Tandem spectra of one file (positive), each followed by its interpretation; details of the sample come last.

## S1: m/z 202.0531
picco 73.0102 int. 3 | picco 81.0570 int. 4 | picco 88.0217 int. 2 | picco 114.0375 int. 52 <C5H8NS+ loss of C3H4O3> | picco 114.9721 int. 4 | picco 115.0216 int. 6 <C5H7OS+ loss of C3H5NO2> | picco 115.0452 int. 17 | picco 116.0329 int. 2 | picco 128.0713 int. 2 | picco 142.0322 int. 14 <C6H8NOS+ loss of C2H4O2> | picco 146.0626 int. 2 | picco 174.0587 int. 100 <C7H12NO2S+ loss of CO> | picco 175.0618 int. 10 | picco 176.0545 int. 6 | picco 176.9811 int. 2 | picco 186.0916 int. 2
Best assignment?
Ion formula C8H12NO3S+; adduct and structure open. Observed at 415 s.

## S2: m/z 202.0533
picco 73.0105 int. 2 | picco 81.0576 int. 3 | picco 114.0374 int. 52 <C5H8NS+ loss of C3H4O3> | picco 114.9719 int. 7 | picco 115.0210 int. 6 <C5H7OS+ loss of C3H5NO2> | picco 115.0451 int. 23 | picco 116.0329 int. 2 | picco 116.0513 int. 2 | picco 128.0718 int. 3 | picco 142.0322 int. 11 <C6H8NOS+ loss of C2H4O2> | picco 160.0425 int. 6 <C6H10NO2S+ loss of C2H2O> | picco 174.0585 int. 100 <C7H12NO2S+ loss of CO> | picco 175.0624 int. 8 | picco 176.0545 int. 4 | picco 176.9808 int. 2
Identity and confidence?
Ion formula C8H12NO3S+; adduct and structure open. Observed at 418 s.

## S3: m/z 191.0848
picco 56.9649 int. 8 | picco 58.9600 int. 13 | picco 61.0100 int. 13 <C2H5S+ loss of C5H10N2O2> | picco 66.0186 int. 11 | picco 72.0439 int. 30 <C3H6NO+ loss of C4H9NOS> | picco 78.0370 int. 28 <C2H8NS+ loss of C5H7NO2> | picco 82.0134 int. 11 | picco 84.9597 int. 12 | picco 95.0856 int. 7 <C7H11+ loss of H4N2O2S> | picco 98.0598 int. 7 <C5H8NO+ loss of C2H7NOS> | picco 98.0970 int. 23 <C6H12N+ loss of CH3NO2S> | picco 102.0378 int. 17 <C4H8NS+ loss of C3H7NO2> | picco 103.0210 int. 100 <C4H7OS+ loss of C3H8N2O> | picco 105.9636 int. 7 | picco 106.0647 int. 13 <C7H8N+ loss of H7NO2S> | picco 110.0100 int. 28 | picco 111.0090 int. 9 | picco 112.0057 int. 9 | picco 114.0372 int. 10 <C5H8NS+ loss of C2H7NO2> | picco 114.0555 int. 36 <C5H8NO2+ loss of C2H7NS> | picco 115.0580 int. 8 | picco 120.0480 int. 22 <C4H10NOS+ loss of C3H5NO> | picco 128.0184 int. 11 | picco 131.0655 int. 14 | picco 134.0582 int. 7 | picco 144.0455 int. 8 | picco 148.0676 int. 7 | picco 149.0750 int. 12 <C5H13N2OS+ loss of C2H2O> | picco 151.0900 int. 9 | picco 171.0441 int. 7 | picco 173.0723 int. 8 | picco 174.1492 int. 12 | picco 178.0417 int. 7 | picco 187.0205 int. 7 | picco 189.0557 int. 16 | picco 189.1031 int. 9
Annotation?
C7H15N2O2S+; most likely C7H14N2O2S as [M+H]+. No structure assigned. Class: Carboxylic acids and derivatives. Observed at 445 s.

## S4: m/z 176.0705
picco 56.9649 int. 2 | picco 83.0133 int. 4 <C4H3O2+ loss of C6H7N> | picco 84.9587 int. 2 | picco 91.0546 int. 4 <C7H7+ loss of C3H3NO2> | picco 92.0612 int. 2 | picco 93.0570 int. 3 | picco 103.0542 int. 5 <C8H7+ loss of C2H3NO2> | picco 106.0655 int. 6 <C7H8N+ loss of C3H2O2> | picco 108.0804 int. 3 | picco 115.0538 int. 2 | picco 116.0496 int. 2 | picco 117.0574 int. 2 | picco 120.0442 int. 3 | picco 130.0652 int. 36 <C9H8N+ loss of CH2O2> | picco 131.0697 int. 4 | picco 134.0604 int. 22 <C8H8NO+ loss of C2H2O> | picco 135.0630 int. 3 | picco 158.0596 int. 3 | picco 159.0685 int. 100 <C10H9NO+•> | picco 160.0712 int. 13 | picco 161.0478 int. 2 | picco 176.0708 int. 53 <precursor>
What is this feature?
C10H10NO2+; most likely C10H9NO2 as [M+H]+. No structure assigned. Observed at 466 s.
Possible structures for C10H9NO2 [M+H]+ (probability): 1-hydroxy-2-methylquinolin-4-one, Cc1cc(=O)c2ccccc2n1O 46%; not listed 54%

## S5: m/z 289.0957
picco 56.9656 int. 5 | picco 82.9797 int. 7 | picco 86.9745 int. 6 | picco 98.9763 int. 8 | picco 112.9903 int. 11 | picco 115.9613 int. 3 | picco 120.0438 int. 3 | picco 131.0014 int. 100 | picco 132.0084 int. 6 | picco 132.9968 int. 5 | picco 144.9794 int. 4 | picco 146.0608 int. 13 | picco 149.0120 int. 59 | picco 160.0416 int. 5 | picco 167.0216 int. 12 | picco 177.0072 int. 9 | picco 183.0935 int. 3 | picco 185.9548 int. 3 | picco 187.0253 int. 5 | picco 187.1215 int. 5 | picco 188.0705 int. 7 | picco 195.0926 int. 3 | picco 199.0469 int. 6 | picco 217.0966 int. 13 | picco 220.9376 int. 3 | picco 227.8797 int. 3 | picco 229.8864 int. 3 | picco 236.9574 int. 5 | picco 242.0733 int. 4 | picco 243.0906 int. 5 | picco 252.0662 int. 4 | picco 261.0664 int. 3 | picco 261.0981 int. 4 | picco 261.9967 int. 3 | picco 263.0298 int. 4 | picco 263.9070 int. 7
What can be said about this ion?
No annotation. Observed at 466 s.

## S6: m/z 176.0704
picco 68.0134 int. 3 | picco 79.0539 int. 3 | picco 83.0127 int. 3 | picco 91.0545 int. 5 <C7H7+ loss of C3H3NO2> | picco 93.0579 int. 2 | picco 103.0542 int. 8 <C8H7+ loss of C2H3NO2> | picco 106.0652 int. 9 <C7H8N+ loss of C3H2O2> | picco 108.0806 int. 3 | picco 116.0491 int. 4 | picco 120.0447 int. 4 <C7H6NO+ loss of C3H4O> | picco 130.0651 int. 42 <C9H8N+ loss of CH2O2> | picco 131.0688 int. 4 | picco 133.0524 int. 3 | picco 134.0602 int. 23 <C8H8NO+ loss of C2H2O> | picco 135.0636 int. 4 | picco 158.0609 int. 5 <C10H8NO+ loss of H2O> | picco 159.0681 int. 100 <C10H9NO+•> | picco 160.0713 int. 12 | picco 161.0482 int. 3 | picco 176.0707 int. 56 <precursor>
Annotation?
C10H10NO2+; most likely C10H9NO2 as [M+H]+. No structure assigned. Observed at 467 s.
Possible structures for C10H9NO2 [M+H]+ (probability): 1-hydroxy-2-methylquinolin-4-one, Cc1cc(=O)c2ccccc2n1O 46%; not listed 54%

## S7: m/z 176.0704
picco 68.0131 int. 2 | picco 83.0126 int. 4 <C4H3O2+ loss of C6H7N> | picco 91.0541 int. 3 | picco 103.0541 int. 6 <C8H7+ loss of C2H3NO2> | picco 105.0444 int. 2 | picco 106.0650 int. 8 <C7H8N+ loss of C3H2O2> | picco 108.0811 int. 2 | picco 116.0497 int. 6 <C8H6N+ loss of C2H4O2> | picco 120.0452 int. 4 | picco 130.0655 int. 38 <C9H8N+ loss of CH2O2> | picco 131.0689 int. 3 | picco 133.0529 int. 2 | picco 134.0601 int. 20 <C8H8NO+ loss of C2H2O> | picco 158.0600 int. 5 <C10H8NO+ loss of H2O> | picco 159.0681 int. 100 <C10H9NO+•> | picco 160.0717 int. 12 | picco 176.0708 int. 56 <precursor>
What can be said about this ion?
C10H10NO2+; most likely C10H9NO2 as [M+H]+. No structure assigned. Observed at 469 s.
Possible structures for C10H9NO2 [M+H]+ (probability): 1-hydroxy-2-methylquinolin-4-one, Cc1cc(=O)c2ccccc2n1O 46%; not listed 54%

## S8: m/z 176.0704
picco 68.9974 int. 2 | picco 79.0540 int. 3 | picco 83.0129 int. 4 | picco 91.0538 int. 3 | picco 93.0578 int. 3 | picco 103.0541 int. 7 <C8H7+ loss of C2H3NO2> | picco 106.0652 int. 9 <C7H8N+ loss of C3H2O2> | picco 108.0808 int. 3 | picco 116.0498 int. 4 <C8H6N+ loss of C2H4O2> | picco 120.0445 int. 3 | picco 130.0651 int. 37 <C9H8N+ loss of CH2O2> | picco 131.0689 int. 4 | picco 134.0602 int. 22 <C8H8NO+ loss of C2H2O> | picco 135.0633 int. 3 | picco 158.0606 int. 3 | picco 159.0681 int. 100 <C10H9NO+•> | picco 160.0714 int. 12 | picco 176.0709 int. 57 <precursor>
What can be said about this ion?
C10H10NO2+; most likely C10H9NO2 as [M+H]+. No structure assigned. Observed at 470 s.
Possible structures for C10H9NO2 [M+H]+ (probability): 1-hydroxy-2-methylquinolin-4-one, Cc1cc(=O)c2ccccc2n1O 46%; not listed 54%

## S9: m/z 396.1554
picco 162.0538 int. 20 | picco 182.0604 int. 13 <C12H8NO+> | picco 188.0726 int. 13 | picco 195.0907 int. 15 | picco 200.0706 int. 25 <C12H10NO2+ loss of C9H12N2O3> | picco 229.0974 int. 32 <C13H13N2O2+ loss of C8H9NO3> | picco 232.0994 int. 25 <C16H12N2+•> | picco 233.0988 int. 14 | picco 241.0987 int. 56 | picco 242.1030 int. 24 | picco 247.0883 int. 18 | picco 259.0868 int. 31 <C17H11N2O+ loss of C4H11NO4> | picco 259.1100 int. 15 <C17H13N3+•> | picco 261.0851 int. 19 | picco 261.1026 int. 100 <C17H13N2O+ loss of C4H9NO4> | picco 262.1069 int. 15 | picco 271.0864 int. 16 <C18H11N2O+ loss of C3H11NO4> | picco 273.1017 int. 53 <C18H13N2O+ loss of C3H9NO4> | picco 274.1046 int. 14 | picco 276.1270 int. 21 <C18H16N2O+•> | picco 277.0989 int. 19 | picco 279.1122 int. 35 <C17H15N2O2+ loss of C4H7NO3> | picco 291.1138 int. 22 <C18H15N2O2+ loss of C3H7NO3> | picco 305.0053 int. 18 | picco 316.1423 int. 17 <C17H20N2O4+•> | picco 317.1284 int. 12 <C20H17N2O2+ loss of CH5NO3> | picco 317.1480 int. 12 | picco 334.1560 int. 90 <C20H20N3O2+ loss of CH2O3> | picco 335.1567 int. 25 | picco 349.0253 int. 26 | picco 352.1649 int. 19 <C20H22N3O3+ loss of CO2> | picco 360.1343 int. 17 <C21H18N3O3+ loss of 2 H2O> | picco 367.0360 int. 63 | picco 378.1451 int. 42 <C21H20N3O4+ loss of H2O> | picco 379.1480 int. 21 | picco 396.1564 int. 57 <precursor>
Annotation?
C21H22N3O5+; most likely C21H21N3O5 as [M+H]+. No structure assigned. Observed at 474 s.

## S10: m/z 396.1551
picco 118.0651 int. 8 <C8H8N+> | picco 182.0609 int. 11 <C12H8NO+> | picco 197.1064 int. 7 | picco 200.0710 int. 49 <C12H10NO2+ loss of C9H12N2O3> | picco 215.1182 int. 7 <C13H15N2O+ loss of C8H7NO4> | picco 224.0704 int. 11 <C14H10NO2+ loss of C7H12N2O3> | picco 232.1006 int. 7 | picco 241.0964 int. 22 <C14H13N2O2+ loss of C7H9NO3> | picco 245.1082 int. 12 <C17H13N2+ loss of C4H9NO5> | picco 247.0871 int. 14 <C16H11N2O+ loss of C5H11NO4> | picco 247.1243 int. 12 | picco 259.0861 int. 8 <C17H11N2O+ loss of C4H11NO4> | picco 259.1087 int. 16 <C14H15N2O3+ loss of C7H7NO2> | picco 261.1024 int. 76 <C17H13N2O+ loss of C4H9NO4> | picco 262.1068 int. 7 | picco 265.1001 int. 8 | picco 273.1022 int. 20 <C18H13N2O+ loss of C3H9NO4> | picco 274.1055 int. 10 | picco 276.1258 int. 12 <C18H16N2O+•> | picco 277.0979 int. 19 <C17H13N2O2+ loss of C4H9NO3> | picco 279.1133 int. 34 <C17H15N2O2+ loss of C4H7NO3> | picco 285.0873 int. 8 <C15H13N2O4+ loss of C6H9NO> | picco 289.0959 int. 9 | picco 291.1141 int. 9 <C18H15N2O2+ loss of C3H7NO3> | picco 305.0033 int. 11 | picco 316.1465 int. 11 | picco 317.1284 int. 14 <C20H17N2O2+ loss of CH5NO3> | picco 332.1358 int. 9 | picco 334.1553 int. 49 <C20H20N3O2+ loss of CH2O3> | picco 335.1600 int. 18 | picco 352.1668 int. 15 <C20H22N3O3+ loss of CO2> | picco 360.1364 int. 24 | picco 367.0357 int. 20 | picco 378.1445 int. 100 <C21H20N3O4+ loss of H2O> | picco 379.1482 int. 25 | picco 396.1562 int. 44 <precursor>
Best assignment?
C21H22N3O5+; most likely C21H21N3O5 as [M+H]+. No structure assigned. Observed at 483 s.

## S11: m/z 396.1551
picco 130.0661 int. 10 <C9H8N+> | picco 182.0598 int. 28 <C12H8NO+> | picco 200.0701 int. 47 <C12H10NO2+ loss of C9H12N2O3> | picco 206.0597 int. 10 <C14H8NO+ loss of C7H14N2O4> | picco 232.0988 int. 11 <C16H12N2+•> | picco 241.0977 int. 30 <C14H13N2O2+ loss of C7H9NO3> | picco 245.1087 int. 13 | picco 247.0877 int. 20 <C16H11N2O+ loss of C5H11NO4> | picco 247.1240 int. 8 <C17H15N2+ loss of C4H7NO5> | picco 259.0877 int. 18 <C17H11N2O+ loss of C4H11NO4> | picco 259.1064 int. 16 | picco 261.1024 int. 86 <C17H13N2O+ loss of C4H9NO4> | picco 262.1057 int. 19 | picco 263.0803 int. 10 | picco 265.0959 int. 12 | picco 271.0867 int. 8 <C18H11N2O+ loss of C3H11NO4> | picco 273.1031 int. 50 <C18H13N2O+ loss of C3H9NO4> | picco 274.1053 int. 21 | picco 276.1256 int. 13 <C18H16N2O+•> | picco 277.0970 int. 25 <C17H13N2O2+ loss of C4H9NO3> | picco 279.1121 int. 33 <C17H15N2O2+ loss of C4H7NO3> | picco 280.1171 int. 11 | picco 291.1137 int. 15 <C18H15N2O2+ loss of C3H7NO3> | picco 299.1164 int. 15 <C17H17NO4+•> | picco 316.1464 int. 13 | picco 317.1275 int. 15 <C20H17N2O2+ loss of CH5NO3> | picco 332.1414 int. 11 | picco 334.1561 int. 39 <C20H20N3O2+ loss of CH2O3> | picco 335.1046 int. 8 | picco 349.0263 int. 17 | picco 352.1663 int. 13 <C20H22N3O3+ loss of CO2> | picco 360.1352 int. 29 <C21H18N3O3+ loss of 2 H2O> | picco 367.0382 int. 19 | picco 378.1451 int. 100 <C21H20N3O4+ loss of H2O> | picco 379.1476 int. 40 | picco 396.1560 int. 71 <precursor>
Identity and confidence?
C21H22N3O5+; most likely C21H21N3O5 as [M+H]+. No structure assigned. Observed at 484 s.

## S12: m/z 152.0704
picco 65.0385 int. 10 <C5H5+ loss of C3H5NO2> | picco 68.9820 int. 6 | picco 82.0138 int. 3 | picco 86.9928 int. 6 | picco 92.0495 int. 24 <C6H6N+ loss of C2H4O2> | picco 93.0336 int. 17 <C6H5O+ loss of C2H5NO> | picco 96.9876 int. 2 | picco 110.0084 int. 2 | picco 110.0601 int. 100 <C6H8NO+ loss of C2H2O> | picco 111.0443 int. 2 | picco 111.0639 int. 8
What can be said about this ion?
C8H10NO2+; most likely C8H9NO2 as [M+H]+. No structure assigned. Observed at 486 s.
Possible structures for C8H9NO2 [M+H]+ (probability): Acetaminophen, CC(=O)Nc1ccc(O)cc1 42%; 2-Acetamidophenol, CC(=O)Nc1ccccc1O 18%; not listed 40%

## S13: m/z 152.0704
picco 65.0385 int. 10 <C5H5+ loss of C3H5NO2> | picco 68.9819 int. 4 | picco 82.0137 int. 2 | picco 82.0652 int. 3 | picco 86.9924 int. 4 | picco 92.0495 int. 24 <C6H6N+ loss of C2H4O2> | picco 93.0334 int. 18 <C6H5O+ loss of C2H5NO> | picco 110.0601 int. 100 <C6H8NO+ loss of C2H2O> | picco 111.0445 int. 2 | picco 111.0635 int. 8
Which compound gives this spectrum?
C8H10NO2+; most likely C8H9NO2 as [M+H]+. No structure assigned. Observed at 487 s.
Possible structures for C8H9NO2 [M+H]+ (probability): Acetaminophen, CC(=O)Nc1ccc(O)cc1 43%; 2-Acetamidophenol, CC(=O)Nc1ccccc1O 18%; not listed 39%

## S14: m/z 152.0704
picco 65.0387 int. 10 <C5H5+ loss of C3H5NO2> | picco 66.0190 int. 3 | picco 68.9820 int. 5 | picco 82.0655 int. 2 | picco 86.9927 int. 4 | picco 92.0496 int. 29 <C6H6N+ loss of C2H4O2> | picco 93.0336 int. 18 <C6H5O+ loss of C2H5NO> | picco 110.0602 int. 100 <C6H8NO+ loss of C2H2O> | picco 111.0437 int. 3 | picco 111.0630 int. 9
Which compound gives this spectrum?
C8H10NO2+; most likely C8H9NO2 as [M+H]+. No structure assigned. Observed at 491 s.
Possible structures for C8H9NO2 [M+H]+ (probability): Acetaminophen, CC(=O)Nc1ccc(O)cc1 42%; 2-Acetamidophenol, CC(=O)Nc1ccccc1O 18%; not listed 40%

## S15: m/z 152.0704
picco 65.0385 int. 10 <C5H5+ loss of C3H5NO2> | picco 66.0185 int. 3 | picco 68.9819 int. 5 | picco 82.0140 int. 3 | picco 82.0656 int. 2 | picco 86.9927 int. 4 | picco 92.0495 int. 22 <C6H6N+ loss of C2H4O2> | picco 93.0334 int. 16 <C6H5O+ loss of C2H5NO> | picco 96.9889 int. 2 | picco 110.0601 int. 100 <C6H8NO+ loss of C2H2O> | picco 111.0639 int. 6 | picco 128.0198 int. 2
Annotation?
C8H10NO2+; most likely C8H9NO2 as [M+H]+. No structure assigned. Observed at 492 s.
Possible structures for C8H9NO2 [M+H]+ (probability): Acetaminophen, CC(=O)Nc1ccc(O)cc1 42%; 2-Acetamidophenol, CC(=O)Nc1ccccc1O 18%; not listed 40%

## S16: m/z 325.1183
picco 146.0597 int. 5 <C9H8NO+ loss of C9H9NO3> | picco 221.1073 int. 6 <C15H13N2+ loss of C3H4O4> | picco 249.1029 int. 13 <C16H13N2O+ loss of C2H4O3> | picco 250.1052 int. 3 | picco 275.0822 int. 6 <C17H11N2O2+ loss of CH6O2> | picco 276.0659 int. 6 <C17H10NO3+ loss of CH7NO> | picco 277.0700 int. 3 | picco 293.0926 int. 100 <C17H13N2O3+ loss of CH4O> | picco 294.0959 int. 21 | picco 295.0982 int. 3
Best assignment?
C18H17N2O4+; most likely C18H16N2O4 as [M+H]+. No structure assigned. Observed at 516 s.

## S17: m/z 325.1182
picco 174.0554 int. 2 | picco 221.1078 int. 6 <C15H13N2+ loss of C3H4O4> | picco 249.1022 int. 15 <C16H13N2O+ loss of C2H4O3> | picco 250.1068 int. 2 | picco 275.0816 int. 4 <C17H11N2O2+ loss of CH6O2> | picco 276.0659 int. 5 <C17H10NO3+ loss of CH7NO> | picco 293.0923 int. 100 <C17H13N2O3+ loss of CH4O> | picco 294.0957 int. 21 | picco 295.0980 int. 3
Which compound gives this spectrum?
C18H17N2O4+; most likely C18H16N2O4 as [M+H]+. No structure assigned. Observed at 516 s.

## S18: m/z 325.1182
picco 146.0610 int. 3 | picco 174.0550 int. 3 | picco 221.1078 int. 5 <C15H13N2+ loss of C3H4O4> | picco 249.1027 int. 15 <C16H13N2O+ loss of C2H4O3> | picco 250.1057 int. 3 | picco 275.0816 int. 3 | picco 276.0660 int. 6 <C17H10NO3+ loss of CH7NO> | picco 293.0924 int. 100 <C17H13N2O3+ loss of CH4O> | picco 294.0955 int. 19 | picco 295.0983 int. 3
What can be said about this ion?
C18H17N2O4+; most likely C18H16N2O4 as [M+H]+. No structure assigned. Observed at 518 s.

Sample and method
Source: Pseudomonas aeruginosa
MS platform: maXis
Study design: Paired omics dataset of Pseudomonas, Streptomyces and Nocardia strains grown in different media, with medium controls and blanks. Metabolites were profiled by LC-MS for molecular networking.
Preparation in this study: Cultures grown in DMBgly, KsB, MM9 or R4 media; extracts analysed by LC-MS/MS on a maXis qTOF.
Medium: DMBgly
Strain: TUEPA
Project: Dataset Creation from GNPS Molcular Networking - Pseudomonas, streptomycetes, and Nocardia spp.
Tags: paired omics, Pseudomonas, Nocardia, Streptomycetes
